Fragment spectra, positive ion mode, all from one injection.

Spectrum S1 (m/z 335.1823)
strong (>30%): 335.1821 [C17H28NaO5+ precursor] 275.1610 [C15H24NaO3+ (C2H4O2 lost)]
medium (5-30%): 294.1748 293.1714 [C15H26NaO4+ (C2H2O lost)]
weak (<5%): 317.1725 [C17H26NaO4+ (H2O lost)] 159.1166 [C12H15+] 157.1002 [C12H13+] 95.0854 [C7H11+] 119.0852 [C9H11+] 105.0695 317.2115 217.1582 81.0698 83.0102 179.0694
Best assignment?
Likely formula C17H28O5 ([M+Na]+, ion C17H28NaO5+). Retention time: 3.7 min.

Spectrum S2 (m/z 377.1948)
strong (>30%): 377.1922 [C21H29O6+ precursor] 165.0543 [C9H9O3+]
medium (5-30%): 359.1841 [C21H27O5+ (H2O lost)] 167.0699 [C9H11O3+] 341.1743 [C21H25O4+ (2 H2O lost)] 95.0854 [C7H11+] 95.0490 [C6H7O+] 93.0699 [C7H9+] 195.0648 [C10H11O4+] 303.1585 [C18H23O4+ (C3H6O2 lost)] 107.0853 [C8H11+] 109.1010 [C8H13+] 139.0386 [C7H7O3+] 149.0957 [C10H13O+] 201.0539 [C12H9O3+] 81.0699 [C6H9+] 135.0799 [C9H11O+] 133.1005 [C10H13+]
Identity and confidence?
Ion formula C21H29O6+; adduct and structure open. Retention time: 3.7 min.

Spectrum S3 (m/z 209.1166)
strong (>30%): 209.1166 [C12H17O3+ precursor]
medium (5-30%): 163.1114 [C11H15O+ (CH2O2 lost)] 154.0621 [C8H10O3+•] 135.0800 [C9H11O+ (C3H6O2 lost)] 149.0958 [C10H13O+ (C2H4O2 lost)] 93.0697 [C7H9+] 121.1008 [C9H13+ (C3H4O3 lost)] 125.0594 [C7H9O2+ (C5H8O lost)] 107.0853 [C8H11+] 69.0700 [C5H9+] 191.1060 [C12H15O2+ (H2O lost)] 155.0698 [C8H11O3+ (C4H6 lost)]
weak (<5%): 139.0386 [C7H7O3+ (C5H10 lost)] 131.0852 [C10H11+ (C2H6O3 lost)] 105.0697 [C8H9+] 167.0702 [C9H11O3+ (C3H6 lost)] 181.1219 [C11H17O2+ (CO lost)] 133.1006 [C10H13+ (C2H4O3 lost)]
Identity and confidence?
Likely formula C12H16O3 ([M+H]+, ion C12H17O3+). Retention time: 3.9 min.
Chance of each structure for C12H16O3 [M+H]+: CC=CCCc1oc(=O)cc(OC)c1C (in silico), p=9%; CC=CCCc1cc(OC)c(C)c(=O)o1 (in silico), p=6%; 6-hex-5-enyl-4-methoxypyran-2-one, C=CCCCCc1cc(OC)cc(=O)o1, p=6%; 4-methoxy-6-methyl-5-[(E)-pent-1-enyl]pyran-2-one, CCCC=Cc1c(OC)cc(=O)oc1C, p=4%; none of these, p=75%

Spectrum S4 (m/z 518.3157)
strong (>30%): 103.0387 [C4H7O3+] 518.3170 [C22H48NO12+ precursor] 89.0596 [C4H9O2+]
medium (5-30%): 133.0856 [C6H13O3+] 501.2895 [C22H45O12+ (NH3 lost)] 87.0439 [C4H7O2+] 59.0495 [C3H7O+] 147.0649 [C6H11O4+] 117.0544 [C5H9O3+] 103.0751 [C5H11O2+] 177.1118 [C8H17O4+]
weak (<5%): 131.0699 [C6H11O3+] 147.1014 235.1161 107.0699 101.0594 191.0907 207.1227
Which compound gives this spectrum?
Likely formula C22H44O12 ([M+NH4]+, ion C22H48NO12+). Class: Carboxylic acids and derivatives. Retention time: 3.7 min.
Chance of each structure for C22H44O12 [M+NH4]+: CCOC(=O)COCCOCCOCCOCCOCCOCCOCCOCCOCCO (in silico), p=20%; COC(=O)CCOCCOCCOCCOCCOCCOCCOCCOCCOCCO, p=3%; none of these, p=77%

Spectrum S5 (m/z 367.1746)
strong (>30%): 295.1530 [C16H23O5+ (C3H4O2 lost)] 367.1715 [C19H27O7+ precursor] 349.1639 [C19H25O6+ (H2O lost)]
medium (5-30%): 125.0594 [C7H9O2+] 307.1529 [C17H23O5+ (C2H4O2 lost)] 321.1690 [C18H25O5+ (CH2O2 lost)] 139.0750 [C8H11O2+] 349.2022 277.1421 [C16H21O4+ (C3H6O3 lost)] 147.1168 [C11H15+] 121.1013 [C9H13+] 105.0698 [C8H9+] 259.1335 137.0593 [C8H9O2+] 59.0495 [C3H7O+] 95.0854 [C7H11+] 81.0698 [C6H9+] 243.1363
What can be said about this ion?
Likely formula C19H26O7 ([M+H]+, ion C19H27O7+). Retention time: 3.7 min.

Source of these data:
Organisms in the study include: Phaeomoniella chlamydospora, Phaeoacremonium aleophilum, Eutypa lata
Acquired on: Q Exactive
Material: fungal culture extract
Dataset: Fungal Siderophores
